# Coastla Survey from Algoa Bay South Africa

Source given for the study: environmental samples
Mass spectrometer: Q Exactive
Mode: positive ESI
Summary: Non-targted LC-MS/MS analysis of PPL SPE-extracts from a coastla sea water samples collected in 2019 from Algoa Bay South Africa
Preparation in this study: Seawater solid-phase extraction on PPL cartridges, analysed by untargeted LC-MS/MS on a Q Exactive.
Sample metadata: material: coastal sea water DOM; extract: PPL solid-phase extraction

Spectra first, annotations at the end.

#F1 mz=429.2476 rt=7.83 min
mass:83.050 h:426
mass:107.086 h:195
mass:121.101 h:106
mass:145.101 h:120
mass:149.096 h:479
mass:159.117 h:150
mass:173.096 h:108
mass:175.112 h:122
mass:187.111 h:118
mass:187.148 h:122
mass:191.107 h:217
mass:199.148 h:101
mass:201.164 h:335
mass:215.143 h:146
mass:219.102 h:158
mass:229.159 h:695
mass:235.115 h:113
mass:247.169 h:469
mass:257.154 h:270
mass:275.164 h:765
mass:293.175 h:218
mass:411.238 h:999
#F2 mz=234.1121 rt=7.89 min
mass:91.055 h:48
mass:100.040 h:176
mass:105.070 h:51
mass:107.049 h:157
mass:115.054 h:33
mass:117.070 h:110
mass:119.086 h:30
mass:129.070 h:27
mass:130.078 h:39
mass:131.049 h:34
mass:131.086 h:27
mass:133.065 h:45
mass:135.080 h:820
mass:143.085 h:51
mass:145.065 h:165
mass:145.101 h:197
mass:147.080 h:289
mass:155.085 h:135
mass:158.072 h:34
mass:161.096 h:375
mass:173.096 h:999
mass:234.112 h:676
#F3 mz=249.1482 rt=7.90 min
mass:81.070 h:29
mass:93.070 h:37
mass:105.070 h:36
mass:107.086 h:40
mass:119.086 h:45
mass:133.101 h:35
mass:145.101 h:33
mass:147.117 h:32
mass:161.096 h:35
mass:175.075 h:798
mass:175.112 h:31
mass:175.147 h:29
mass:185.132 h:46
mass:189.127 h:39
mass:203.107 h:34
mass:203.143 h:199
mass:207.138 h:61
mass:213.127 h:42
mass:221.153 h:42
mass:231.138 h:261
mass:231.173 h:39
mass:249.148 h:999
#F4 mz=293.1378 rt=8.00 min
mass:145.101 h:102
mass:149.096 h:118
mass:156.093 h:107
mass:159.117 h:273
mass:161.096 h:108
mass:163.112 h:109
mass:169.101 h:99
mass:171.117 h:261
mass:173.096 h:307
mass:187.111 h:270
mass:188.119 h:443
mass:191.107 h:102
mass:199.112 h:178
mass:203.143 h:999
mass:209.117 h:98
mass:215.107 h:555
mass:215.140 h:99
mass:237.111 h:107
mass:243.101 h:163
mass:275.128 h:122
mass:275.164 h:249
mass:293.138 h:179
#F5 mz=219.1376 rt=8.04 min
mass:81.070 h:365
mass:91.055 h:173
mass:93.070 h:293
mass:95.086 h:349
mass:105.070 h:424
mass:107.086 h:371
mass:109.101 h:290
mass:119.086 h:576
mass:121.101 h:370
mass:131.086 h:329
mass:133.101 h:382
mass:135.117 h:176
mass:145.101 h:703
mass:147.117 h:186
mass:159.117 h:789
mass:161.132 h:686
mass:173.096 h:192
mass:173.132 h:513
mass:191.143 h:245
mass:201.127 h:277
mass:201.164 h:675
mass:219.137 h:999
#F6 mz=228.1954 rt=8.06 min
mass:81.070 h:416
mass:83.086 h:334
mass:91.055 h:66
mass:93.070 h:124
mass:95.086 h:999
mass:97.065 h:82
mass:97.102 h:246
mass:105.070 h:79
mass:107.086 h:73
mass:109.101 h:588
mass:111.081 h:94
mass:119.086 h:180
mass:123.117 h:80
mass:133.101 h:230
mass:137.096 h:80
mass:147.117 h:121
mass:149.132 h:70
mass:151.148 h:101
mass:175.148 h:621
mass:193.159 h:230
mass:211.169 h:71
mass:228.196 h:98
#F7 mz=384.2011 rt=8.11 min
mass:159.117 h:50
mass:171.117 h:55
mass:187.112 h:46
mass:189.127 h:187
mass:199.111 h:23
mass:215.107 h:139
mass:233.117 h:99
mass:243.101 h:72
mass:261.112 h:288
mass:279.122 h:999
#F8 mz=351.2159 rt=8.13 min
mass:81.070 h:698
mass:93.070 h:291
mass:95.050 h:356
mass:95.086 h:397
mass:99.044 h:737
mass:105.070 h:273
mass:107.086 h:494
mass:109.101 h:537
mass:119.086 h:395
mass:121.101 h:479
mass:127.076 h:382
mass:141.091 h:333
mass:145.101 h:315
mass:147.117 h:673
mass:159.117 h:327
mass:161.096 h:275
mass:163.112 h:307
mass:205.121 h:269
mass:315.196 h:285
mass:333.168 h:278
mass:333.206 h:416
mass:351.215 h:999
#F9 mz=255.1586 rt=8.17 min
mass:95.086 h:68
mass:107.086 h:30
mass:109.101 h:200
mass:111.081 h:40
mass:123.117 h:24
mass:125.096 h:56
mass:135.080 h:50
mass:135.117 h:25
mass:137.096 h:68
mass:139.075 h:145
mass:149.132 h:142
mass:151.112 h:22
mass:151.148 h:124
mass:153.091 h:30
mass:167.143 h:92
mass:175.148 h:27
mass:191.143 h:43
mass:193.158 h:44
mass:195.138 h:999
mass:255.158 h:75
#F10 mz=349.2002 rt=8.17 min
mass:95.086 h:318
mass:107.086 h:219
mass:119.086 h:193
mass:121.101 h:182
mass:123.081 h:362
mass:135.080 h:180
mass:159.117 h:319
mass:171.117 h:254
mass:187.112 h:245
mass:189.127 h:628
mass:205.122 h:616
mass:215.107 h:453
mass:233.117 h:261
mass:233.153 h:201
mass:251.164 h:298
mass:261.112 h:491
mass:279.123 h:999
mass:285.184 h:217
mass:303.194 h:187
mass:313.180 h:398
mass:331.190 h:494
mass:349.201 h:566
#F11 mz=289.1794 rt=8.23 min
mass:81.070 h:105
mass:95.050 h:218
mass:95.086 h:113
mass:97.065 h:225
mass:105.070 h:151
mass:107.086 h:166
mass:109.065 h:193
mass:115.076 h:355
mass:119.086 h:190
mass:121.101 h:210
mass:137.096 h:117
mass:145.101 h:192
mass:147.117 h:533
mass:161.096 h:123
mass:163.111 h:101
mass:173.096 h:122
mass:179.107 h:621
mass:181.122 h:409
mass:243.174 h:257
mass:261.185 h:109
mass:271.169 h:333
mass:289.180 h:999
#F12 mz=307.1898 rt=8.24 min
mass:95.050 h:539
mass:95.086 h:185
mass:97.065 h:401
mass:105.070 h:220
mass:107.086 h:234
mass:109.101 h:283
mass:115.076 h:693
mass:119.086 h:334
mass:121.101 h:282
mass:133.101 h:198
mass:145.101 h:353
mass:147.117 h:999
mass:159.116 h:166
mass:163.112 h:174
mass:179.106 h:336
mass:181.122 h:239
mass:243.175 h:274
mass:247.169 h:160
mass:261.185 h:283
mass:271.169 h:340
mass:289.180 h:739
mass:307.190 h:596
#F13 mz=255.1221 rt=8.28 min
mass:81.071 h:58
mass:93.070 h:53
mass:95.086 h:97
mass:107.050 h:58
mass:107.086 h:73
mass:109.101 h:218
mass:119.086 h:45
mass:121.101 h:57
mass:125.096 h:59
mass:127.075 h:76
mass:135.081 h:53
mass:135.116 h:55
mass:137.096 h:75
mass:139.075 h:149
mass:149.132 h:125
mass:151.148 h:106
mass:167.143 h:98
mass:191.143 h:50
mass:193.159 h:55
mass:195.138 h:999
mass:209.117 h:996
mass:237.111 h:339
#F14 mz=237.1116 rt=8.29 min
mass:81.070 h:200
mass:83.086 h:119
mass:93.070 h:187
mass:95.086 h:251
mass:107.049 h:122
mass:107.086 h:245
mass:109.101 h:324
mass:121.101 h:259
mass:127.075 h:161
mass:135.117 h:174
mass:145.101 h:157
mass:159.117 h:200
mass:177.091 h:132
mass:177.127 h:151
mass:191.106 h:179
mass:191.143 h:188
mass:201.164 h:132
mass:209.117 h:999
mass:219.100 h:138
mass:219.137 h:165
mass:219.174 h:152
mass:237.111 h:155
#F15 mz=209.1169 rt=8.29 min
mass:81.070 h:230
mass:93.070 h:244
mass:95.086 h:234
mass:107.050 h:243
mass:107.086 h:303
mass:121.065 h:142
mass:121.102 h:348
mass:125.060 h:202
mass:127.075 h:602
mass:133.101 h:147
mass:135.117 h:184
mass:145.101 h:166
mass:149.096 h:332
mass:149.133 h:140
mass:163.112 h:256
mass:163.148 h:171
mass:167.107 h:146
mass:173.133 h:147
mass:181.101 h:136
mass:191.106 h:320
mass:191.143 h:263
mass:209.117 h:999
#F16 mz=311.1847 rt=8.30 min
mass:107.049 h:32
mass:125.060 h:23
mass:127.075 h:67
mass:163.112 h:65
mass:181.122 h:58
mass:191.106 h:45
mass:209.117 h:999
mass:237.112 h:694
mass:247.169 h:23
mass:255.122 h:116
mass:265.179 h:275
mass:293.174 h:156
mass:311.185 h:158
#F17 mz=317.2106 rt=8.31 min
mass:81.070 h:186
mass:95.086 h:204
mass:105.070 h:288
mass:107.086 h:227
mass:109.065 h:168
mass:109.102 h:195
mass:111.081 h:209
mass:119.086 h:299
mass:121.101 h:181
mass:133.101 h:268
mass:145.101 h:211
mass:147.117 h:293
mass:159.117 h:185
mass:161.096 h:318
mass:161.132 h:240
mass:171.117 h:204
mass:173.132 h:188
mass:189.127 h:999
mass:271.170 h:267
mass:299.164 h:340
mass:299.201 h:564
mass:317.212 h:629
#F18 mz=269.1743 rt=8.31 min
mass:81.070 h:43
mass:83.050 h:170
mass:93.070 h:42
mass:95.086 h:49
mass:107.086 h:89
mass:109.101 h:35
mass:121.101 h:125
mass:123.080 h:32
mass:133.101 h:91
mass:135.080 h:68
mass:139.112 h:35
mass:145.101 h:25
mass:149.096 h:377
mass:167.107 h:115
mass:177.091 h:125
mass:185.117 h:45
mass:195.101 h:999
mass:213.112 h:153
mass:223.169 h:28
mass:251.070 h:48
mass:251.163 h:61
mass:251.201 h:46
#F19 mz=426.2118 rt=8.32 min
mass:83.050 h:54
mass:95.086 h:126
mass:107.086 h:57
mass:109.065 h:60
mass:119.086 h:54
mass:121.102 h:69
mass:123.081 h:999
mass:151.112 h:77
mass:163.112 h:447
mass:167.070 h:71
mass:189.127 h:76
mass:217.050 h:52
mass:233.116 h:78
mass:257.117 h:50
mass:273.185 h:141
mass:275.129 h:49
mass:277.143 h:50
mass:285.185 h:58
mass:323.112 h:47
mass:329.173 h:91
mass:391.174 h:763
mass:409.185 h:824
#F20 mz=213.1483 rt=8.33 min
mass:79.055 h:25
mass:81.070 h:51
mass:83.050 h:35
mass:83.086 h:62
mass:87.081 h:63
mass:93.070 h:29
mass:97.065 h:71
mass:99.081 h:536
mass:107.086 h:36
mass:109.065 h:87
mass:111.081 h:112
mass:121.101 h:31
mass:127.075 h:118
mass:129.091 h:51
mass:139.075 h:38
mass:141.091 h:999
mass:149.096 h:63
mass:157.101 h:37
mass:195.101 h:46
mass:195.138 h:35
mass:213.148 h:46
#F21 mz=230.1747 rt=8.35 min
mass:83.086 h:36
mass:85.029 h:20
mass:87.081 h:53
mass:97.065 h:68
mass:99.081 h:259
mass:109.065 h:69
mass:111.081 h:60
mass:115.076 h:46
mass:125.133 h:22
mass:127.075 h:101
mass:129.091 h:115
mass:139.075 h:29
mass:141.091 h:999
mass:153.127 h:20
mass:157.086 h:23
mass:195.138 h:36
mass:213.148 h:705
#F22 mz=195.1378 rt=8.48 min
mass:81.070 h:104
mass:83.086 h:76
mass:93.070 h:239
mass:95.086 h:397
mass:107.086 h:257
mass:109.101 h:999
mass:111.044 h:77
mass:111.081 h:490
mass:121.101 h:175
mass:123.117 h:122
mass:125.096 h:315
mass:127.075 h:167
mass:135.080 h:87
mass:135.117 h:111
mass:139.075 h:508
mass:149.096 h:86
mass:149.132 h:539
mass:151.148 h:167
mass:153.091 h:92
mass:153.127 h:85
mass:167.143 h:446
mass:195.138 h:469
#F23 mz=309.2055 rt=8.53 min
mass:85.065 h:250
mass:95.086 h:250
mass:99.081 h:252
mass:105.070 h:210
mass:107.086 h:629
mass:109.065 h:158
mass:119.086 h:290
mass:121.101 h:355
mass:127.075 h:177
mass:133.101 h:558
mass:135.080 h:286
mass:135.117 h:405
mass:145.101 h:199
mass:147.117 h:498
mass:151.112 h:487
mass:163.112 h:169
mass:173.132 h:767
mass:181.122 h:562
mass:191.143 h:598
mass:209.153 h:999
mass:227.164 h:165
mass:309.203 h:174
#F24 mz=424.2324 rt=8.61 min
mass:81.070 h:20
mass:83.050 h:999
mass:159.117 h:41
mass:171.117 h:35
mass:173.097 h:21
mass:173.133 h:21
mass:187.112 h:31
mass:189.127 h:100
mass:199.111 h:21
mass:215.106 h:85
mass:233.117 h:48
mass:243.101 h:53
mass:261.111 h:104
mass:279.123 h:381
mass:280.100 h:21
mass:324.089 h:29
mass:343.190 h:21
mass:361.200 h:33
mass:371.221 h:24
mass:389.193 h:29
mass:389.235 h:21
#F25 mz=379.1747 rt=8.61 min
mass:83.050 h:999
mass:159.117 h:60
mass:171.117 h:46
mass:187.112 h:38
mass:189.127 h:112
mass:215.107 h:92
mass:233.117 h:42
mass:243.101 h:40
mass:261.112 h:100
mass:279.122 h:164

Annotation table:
F1 (429.2476): The ion is C22H37O8+. Confidence 0.99.
Peak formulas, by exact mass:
411.238 C22H35O7+
293.175 C17H25O4+
247.169 C16H23O2+
229.159 C16H21O+
219.102 C13H15O3+
215.143 C15H19O+
201.164 C15H21+
199.148 C15H19+
191.107 C12H15O2+
187.148 C14H19+
187.111 C13H15O+
175.112 C12H15O+
173.096 C12H13O+
159.117 C12H15+
149.096 C10H13O+
121.101 C9H13+
107.086 C8H11+
83.050 C5H7O+
F2 (234.1121): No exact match. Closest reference: Metaxalone, Cc1cc(C)cc(OCC2CNC(=O)O2)c1 ([M+H]+ 222.1125), shifted by +12.0000 (+C). (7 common, 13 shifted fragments) Formula C13H15NO3, [M+H]+. The formula is firmer than the structure.
Peak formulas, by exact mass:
234.112 precursor
173.096 C12H13O+
161.096 C11H13O+
155.085 C12H11+
147.080 C10H11O+
145.065 C10H9O+
143.085 C11H11+
131.086 C10H11+
131.049 C9H7O+
129.070 C10H9+
119.086 C9H11+
117.070 C9H9+
115.054 C9H7+
107.049 C7H7O+
105.070 C8H9+
100.040 C4H6NO2+
91.055 C7H7+
F3 (249.1482): The ion is C15H21O3+.
Peak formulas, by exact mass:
249.148 precursor
231.138 C15H19O2+
221.153 C14H21O2+
213.127 C15H17O+
207.138 C13H19O2+
203.143 C14H19O+
203.107 C13H15O2+
189.127 C13H17O+
185.132 C14H17+
175.075 C11H11O2+
161.096 C11H13O+
147.117 C11H15+
119.086 C9H11+
107.086 C8H11+
105.070 C8H9+
93.070 C7H9+
F4 (293.1378): The ion is C16H21O5+. Confidence 0.99.
Peak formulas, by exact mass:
293.138 precursor
275.128 C16H19O4+
243.101 C15H15O3+
215.107 C14H15O2+
209.117 C12H17O3+
203.143 C14H19O+
199.112 C14H15O+
191.107 C12H15O2+
188.119 C13H16O+•
187.111 C13H15O+
173.096 C12H13O+
171.117 C13H15+
169.101 C13H13+
163.112 C11H15O+
161.096 C11H13O+
159.117 C12H15+
156.093 C12H12+•
149.096 C10H13O+
F5 (219.1376): The ion is C14H19O2+. Confidence 1.00.
Peak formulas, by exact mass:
219.137 precursor
201.127 C14H17O+
191.143 C13H19O+
173.132 C13H17+
173.096 C12H13O+
161.132 C12H17+
159.117 C12H15+
147.117 C11H15+
135.117 C10H15+
131.086 C10H11+
121.101 C9H13+
119.086 C9H11+
109.101 C8H13+
107.086 C8H11+
105.070 C8H9+
95.086 C7H11+
93.070 C7H9+
91.055 C7H7+
81.070 C6H9+
F6 (228.1954): The ion is C13H26NO2+. Likely class: Fatty Acyls.
Peak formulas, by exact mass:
228.196 precursor
211.169 C13H23O2+
193.159 C13H21O+
175.148 C13H19+
151.148 C11H19+
149.132 C11H17+
147.117 C11H15+
123.117 C9H15+
119.086 C9H11+
111.081 C7H11O+
109.101 C8H13+
107.086 C8H11+
105.070 C8H9+
97.102 C7H13+
97.065 C6H9O+
95.086 C7H11+
93.070 C7H9+
91.055 C7H7+
83.086 C6H11+
81.070 C6H9+
F7 (384.2011): Ion C19H30NO7+, likely [M+NH4]+ of C19H26O7; structure open.
Peak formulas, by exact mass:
279.122 C15H19O5+
233.117 C14H17O3+
189.127 C13H17O+
187.112 C13H15O+
171.117 C13H15+
159.117 C12H15+
F8 (351.2159): Ion C20H31O5+, likely [M+H]+ of C20H30O5; structure open. Confidence 0.83.
Peak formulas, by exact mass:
351.215 precursor
333.206 C20H29O4+
315.196 C20H27O3+
163.112 C11H15O+
161.096 C11H13O+
159.117 C12H15+
147.117 C11H15+
141.091 C8H13O2+
127.076 C7H11O2+
121.101 C9H13+
119.086 C9H11+
109.101 C8H13+
107.086 C8H11+
105.070 C8H9+
99.044 C5H7O2+
95.086 C7H11+
95.050 C6H7O+
93.070 C7H9+
81.070 C6H9+
F9 (255.1586): The ion is C14H23O4+.
Peak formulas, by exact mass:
255.158 precursor
195.138 C12H19O2+
193.158 C13H21O+
191.143 C13H19O+
167.143 C11H19O+
151.148 C11H19+
149.132 C11H17+
139.075 C8H11O2+
137.096 C9H13O+
125.096 C8H13O+
111.081 C7H11O+
109.101 C8H13+
95.086 C7H11+
F10 (349.2002): The ion is C20H29O5+.
Peak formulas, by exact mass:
349.201 precursor
313.180 C20H25O3+
279.123 C15H19O5+
261.112 C15H17O4+
251.164 C15H23O3+
233.117 C14H17O3+
215.107 C14H15O2+
205.122 C13H17O2+
189.127 C13H17O+
187.112 C13H15O+
171.117 C13H15+
159.117 C12H15+
123.081 C8H11O+
121.101 C9H13+
119.086 C9H11+
107.086 C8H11+
95.086 C7H11+
F11 (289.1794): The ion is C18H25O3+. May be an in-source fragment of F12.
Peak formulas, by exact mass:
289.180 precursor
271.169 C18H23O2+
261.185 C17H25O2+
243.174 C17H23O+
181.122 C11H17O2+
179.107 C11H15O2+
173.096 C12H13O+
163.111 C11H15O+
161.096 C11H13O+
147.117 C11H15+
137.096 C9H13O+
121.101 C9H13+
119.086 C9H11+
115.076 C6H11O2+
109.065 C7H9O+
107.086 C8H11+
105.070 C8H9+
97.065 C6H9O+
95.086 C7H11+
95.050 C6H7O+
81.070 C6H9+
F12 (307.1898): The ion is C18H27O4+.
Peak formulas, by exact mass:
307.190 precursor
289.180 C18H25O3+
271.169 C18H23O2+
261.185 C17H25O2+
247.169 C16H23O2+
243.175 C17H23O+
181.122 C11H17O2+
179.106 C11H15O2+
163.112 C11H15O+
159.116 C12H15+
147.117 C11H15+
121.101 C9H13+
119.086 C9H11+
115.076 C6H11O2+
109.101 C8H13+
107.086 C8H11+
105.070 C8H9+
97.065 C6H9O+
95.086 C7H11+
95.050 C6H7O+
F13 (255.1221): Ion C13H19O5+, likely [M+H]+ of C13H18O5; structure open.
Peak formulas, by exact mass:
209.117 C12H17O3+
167.143 C11H19O+
149.132 C11H17+
139.075 C8H11O2+
137.096 C9H13O+
135.116 C10H15+
127.075 C7H11O2+
125.096 C8H13O+
121.101 C9H13+
119.086 C9H11+
109.101 C8H13+
107.086 C8H11+
107.050 C7H7O+
95.086 C7H11+
93.070 C7H9+
81.071 C6H9+
F14 (237.1116): The ion is C13H17O4+.
Peak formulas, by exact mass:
237.111 precursor
209.117 C12H17O3+
191.106 C12H15O2+
177.091 C11H13O2+
159.117 C12H15+
135.117 C10H15+
127.075 C7H11O2+
121.101 C9H13+
109.101 C8H13+
107.086 C8H11+
107.049 C7H7O+
95.086 C7H11+
93.070 C7H9+
83.086 C6H11+
81.070 C6H9+
F15 (209.1169): The ion is C12H17O3+. Confidence 0.99.
Peak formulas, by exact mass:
209.117 precursor
191.106 C12H15O2+
167.107 C10H15O2+
163.112 C11H15O+
149.096 C10H13O+
135.117 C10H15+
127.075 C7H11O2+
125.060 C7H9O2+
121.102 C9H13+
121.065 C8H9O+
107.086 C8H11+
107.050 C7H7O+
95.086 C7H11+
93.070 C7H9+
81.070 C6H9+
F16 (311.1847): The ion is C17H27O5+.
Peak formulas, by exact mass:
311.185 precursor
293.174 C17H25O4+
265.179 C16H25O3+
255.122 C13H19O5+
237.112 C13H17O4+
209.117 C12H17O3+
191.106 C12H15O2+
181.122 C11H17O2+
163.112 C11H15O+
127.075 C7H11O2+
F17 (317.2106): The ion is C20H29O3+. Confidence 0.99.
Peak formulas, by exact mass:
317.212 precursor
299.201 C20H27O2+
271.170 C18H23O2+
189.127 C13H17O+
173.132 C13H17+
171.117 C13H15+
161.132 C12H17+
161.096 C11H13O+
159.117 C12H15+
147.117 C11H15+
121.101 C9H13+
119.086 C9H11+
111.081 C7H11O+
109.102 C8H13+
109.065 C7H9O+
107.086 C8H11+
105.070 C8H9+
95.086 C7H11+
81.070 C6H9+
F18 (269.1743): The ion is C15H25O4+.
Peak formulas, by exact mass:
213.112 C11H17O4+
195.101 C11H15O3+
185.117 C10H17O3+
167.107 C10H15O2+
149.096 C10H13O+
121.101 C9H13+
107.086 C8H11+
95.086 C7H11+
93.070 C7H9+
83.050 C5H7O+
81.070 C6H9+
F19 (426.2118): Ion C21H32NO8+, likely [M+NH4]+ of C21H28O8; structure open.
Peak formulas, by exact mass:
409.185 C21H29O8+
285.185 C19H25O2+
275.129 C16H19O4+
273.185 C18H25O2+
217.050 C12H9O4+
189.127 C13H17O+
167.070 C9H11O3+
163.112 C11H15O+
151.112 C10H15O+
123.081 C8H11O+
121.102 C9H13+
119.086 C9H11+
109.065 C7H9O+
107.086 C8H11+
95.086 C7H11+
83.050 C5H7O+
F20 (213.1483): The ion is C12H21O3+.
Peak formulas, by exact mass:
213.148 precursor
149.096 C10H13O+
141.091 C8H13O2+
129.091 C7H13O2+
127.075 C7H11O2+
111.081 C7H11O+
109.065 C7H9O+
99.081 C6H11O+
97.065 C6H9O+
87.081 C5H11O+
83.086 C6H11+
81.070 C6H9+
F21 (230.1747): Ion C12H24NO3+, likely [M+NH4]+ of C12H20O3; structure open.
Peak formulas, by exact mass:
213.148 C12H21O3+
141.091 C8H13O2+
129.091 C7H13O2+
127.075 C7H11O2+
115.076 C6H11O2+
111.081 C7H11O+
109.065 C7H9O+
99.081 C6H11O+
97.065 C6H9O+
87.081 C5H11O+
F22 (195.1378): The ion is C12H19O2+. Confidence 1.00.
Peak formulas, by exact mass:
195.138 precursor
167.143 C11H19O+
153.127 C10H17O+
153.091 C9H13O2+
151.148 C11H19+
149.132 C11H17+
149.096 C10H13O+
139.075 C8H11O2+
135.117 C10H15+
127.075 C7H11O2+
125.096 C8H13O+
123.117 C9H15+
121.101 C9H13+
111.081 C7H11O+
111.044 C6H7O2+
109.101 C8H13+
107.086 C8H11+
95.086 C7H11+
93.070 C7H9+
83.086 C6H11+
81.070 C6H9+
F23 (309.2055): The ion is C18H29O4+.
Peak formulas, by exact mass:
309.203 precursor
227.164 C13H23O3+
209.153 C13H21O2+
191.143 C13H19O+
181.122 C11H17O2+
173.132 C13H17+
163.112 C11H15O+
151.112 C10H15O+
147.117 C11H15+
135.117 C10H15+
127.075 C7H11O2+
121.101 C9H13+
119.086 C9H11+
109.065 C7H9O+
107.086 C8H11+
105.070 C8H9+
99.081 C6H11O+
95.086 C7H11+
85.065 C5H9O+
F24 (424.2324): Ion C22H34NO7+, likely [M+NH4]+ of C22H30O7; structure open.
Peak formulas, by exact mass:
279.123 C15H19O5+
233.117 C14H17O3+
215.106 C14H15O2+
189.127 C13H17O+
159.117 C12H15+
83.050 C5H7O+
F25 (379.1747): Ion C20H27O7+, likely [M+H]+ of C20H26O7; structure open. Confidence 0.92.
Peak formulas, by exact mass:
279.122 C15H19O5+
261.112 C15H17O4+
233.117 C14H17O3+
215.107 C14H15O2+
189.127 C13H17O+
171.117 C13H15+
159.117 C12H15+
83.050 C5H7O+
